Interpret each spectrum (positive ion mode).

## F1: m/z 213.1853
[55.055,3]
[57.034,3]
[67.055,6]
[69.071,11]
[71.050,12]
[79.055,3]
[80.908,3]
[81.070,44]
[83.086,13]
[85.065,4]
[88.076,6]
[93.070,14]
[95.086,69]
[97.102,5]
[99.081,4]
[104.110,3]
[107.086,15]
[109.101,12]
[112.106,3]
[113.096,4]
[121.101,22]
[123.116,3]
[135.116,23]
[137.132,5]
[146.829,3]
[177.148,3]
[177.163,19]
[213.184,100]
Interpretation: Likely formula C13H24O2 ([M+H]+, ion C13H25O2+). Eluted at 3541 s.
Peak assignments: 55.055 = C4H7+ loss of C9H18O2; 57.034 = C3H5O+ loss of C10H20O; 67.055 = C5H7+ loss of C8H18O2; 69.071 = C5H9+ loss of C8H16O2; 71.050 = C4H7O+ loss of C9H18O; 79.055 = C6H7+ loss of C7H18O2; 81.070 = C6H9+ loss of C7H16O2; 83.086 = C6H11+ loss of C7H14O2; 85.065 = C5H9O+ loss of C8H16O; 93.070 = C7H9+ loss of C6H16O2; 95.086 = C7H11+ loss of C6H14O2; 97.102 = C7H13+ loss of C6H12O2; 99.081 = C6H11O+ loss of C7H14O; 107.086 = C8H11+ loss of C5H14O2; 109.101 = C8H13+ loss of C5H12O2; 113.096 = C7H13O+ loss of C6H12O; 123.116 = C9H15+ loss of C4H10O2; 135.116 = C10H15+ loss of C3H10O2; 137.132 = C10H17+ loss of C3H8O2; 177.163 = C13H21+ loss of 2 H2O; 213.184 = C13H25O2+ precursor

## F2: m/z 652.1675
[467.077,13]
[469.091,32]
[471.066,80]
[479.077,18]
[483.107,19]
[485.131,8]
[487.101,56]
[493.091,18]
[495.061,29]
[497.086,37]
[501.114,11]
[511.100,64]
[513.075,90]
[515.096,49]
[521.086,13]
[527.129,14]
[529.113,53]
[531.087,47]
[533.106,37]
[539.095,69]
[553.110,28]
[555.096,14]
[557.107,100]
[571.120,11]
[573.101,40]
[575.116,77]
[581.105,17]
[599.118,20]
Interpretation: Ion formula C32H30NO14+; adduct and structure open. Eluted at 3546 s.
Peak assignments: 469.091 = C27H17O8+ loss of C5H13NO6; 471.066 = C18H17NO14+•; 483.107 = C28H19O8+ loss of C4H11NO6; 487.101 = C27H19O9+ loss of C5H11NO5; 493.091 = C29H17O8+ loss of C3H13NO6; 495.061 = C20H17NO14+•; 511.100 = C29H19O9+ loss of C3H11NO5; 515.096 = C28H19O10+ loss of C4H11NO4; 521.086 = C30H17O9+ loss of C2H13NO5; 527.129 = C22H25NO14+•; 529.113 = C29H21O10+ loss of C3H9NO4; 533.106 = C28H21O11+ loss of C4H9NO3; 539.095 = C30H19O10+ loss of C2H11NO4; 553.110 = C31H21O10+ loss of CH9NO4; 557.107 = C30H21O11+ loss of C2H9NO3; 571.120 = C31H23O11+ loss of CH7NO3; 573.101 = C30H21O12+ loss of C2H9NO2; 575.116 = C30H23O12+ loss of C2H7NO2; 581.105 = C32H21O11+ loss of H9NO3; 599.118 = C32H23O12+ loss of 2 H2O + NH3

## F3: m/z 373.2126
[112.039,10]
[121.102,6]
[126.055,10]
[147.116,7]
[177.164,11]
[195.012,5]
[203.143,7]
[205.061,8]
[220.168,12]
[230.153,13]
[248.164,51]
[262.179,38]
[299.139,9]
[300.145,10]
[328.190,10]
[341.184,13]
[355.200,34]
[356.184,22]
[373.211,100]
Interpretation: Likely formula C21H28N2O4 ([M+H]+, ion C21H29N2O4+). Eluted at 3560 s.
Peak assignments: 112.039 = C5H6NO2+; 121.102 = C9H13+; 126.055 = C6H8NO2+; 147.116 = C11H15+; 177.164 = C13H21+ loss of C8H8N2O4; 203.143 = C14H19O+ loss of C7H10N2O3; 205.061 = C10H9N2O3+ loss of C11H20O; 220.168 = C14H22NO+ loss of C7H7NO3; 230.153 = C15H20NO+ loss of C6H9NO3; 248.164 = C15H22NO2+ loss of C6H7NO2; 262.179 = C16H24NO2+ loss of C5H5NO2; 299.139 = C17H19N2O3+ loss of C4H10O; 300.145 = C17H20N2O3+•; 328.190 = C20H26NO3+ loss of CH3NO; 341.184 = C20H25N2O3+ loss of CH4O; 355.200 = C21H27N2O3+ loss of H2O; 356.184 = C21H26NO4+ loss of NH3; 373.211 = C21H29N2O4+ precursor

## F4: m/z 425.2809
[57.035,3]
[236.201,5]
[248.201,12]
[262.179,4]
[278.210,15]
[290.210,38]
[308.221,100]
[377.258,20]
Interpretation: Likely formula C26H36N2O3 ([M+H]+, ion C26H37N2O3+). Eluted at 3577 s.
Peak assignments: 236.201 = C15H26NO+ loss of C11H11NO2; 248.201 = C16H26NO+ loss of C10H11NO2; 278.210 = C17H28NO2+ loss of C9H9NO; 290.210 = C18H28NO2+ loss of C8H9NO; 308.221 = C18H30NO3+ loss of C8H7N; 377.258 = C25H33N2O+ loss of CH4O2

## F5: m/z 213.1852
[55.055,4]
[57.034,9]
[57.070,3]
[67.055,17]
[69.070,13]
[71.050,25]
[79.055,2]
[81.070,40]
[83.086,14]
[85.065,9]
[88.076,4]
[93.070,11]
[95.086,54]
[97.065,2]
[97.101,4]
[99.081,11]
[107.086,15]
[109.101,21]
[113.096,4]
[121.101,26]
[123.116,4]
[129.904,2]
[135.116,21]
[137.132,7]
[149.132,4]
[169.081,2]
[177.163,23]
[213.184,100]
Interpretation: Ion formula C13H25O2+; adduct and structure open. Eluted at 3617 s.
Peak assignments: 55.055 = C4H7+ loss of C9H18O2; 57.034 = C3H5O+ loss of C10H20O; 57.070 = C4H9+ loss of C9H16O2; 67.055 = C5H7+ loss of C8H18O2; 69.070 = C5H9+ loss of C8H16O2; 71.050 = C4H7O+ loss of C9H18O; 79.055 = C6H7+ loss of C7H18O2; 81.070 = C6H9+ loss of C7H16O2; 83.086 = C6H11+ loss of C7H14O2; 85.065 = C5H9O+ loss of C8H16O; 93.070 = C7H9+ loss of C6H16O2; 95.086 = C7H11+ loss of C6H14O2; 97.065 = C6H9O+ loss of C7H16O; 97.101 = C7H13+ loss of C6H12O2; 99.081 = C6H11O+ loss of C7H14O; 107.086 = C8H11+ loss of C5H14O2; 109.101 = C8H13+ loss of C5H12O2; 113.096 = C7H13O+ loss of C6H12O; 123.116 = C9H15+ loss of C4H10O2; 135.116 = C10H15+ loss of C3H10O2; 137.132 = C10H17+ loss of C3H8O2; 149.132 = C11H17+ loss of C2H8O2; 177.163 = C13H21+ loss of 2 H2O; 213.184 = C13H25O2+ precursor

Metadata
Sample origin: Streptomyces coelicolor
Acquired on: Diones UltiMate 3000
Preparation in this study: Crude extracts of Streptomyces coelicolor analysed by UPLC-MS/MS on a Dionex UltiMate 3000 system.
Dataset: Streptomyces data August 2019
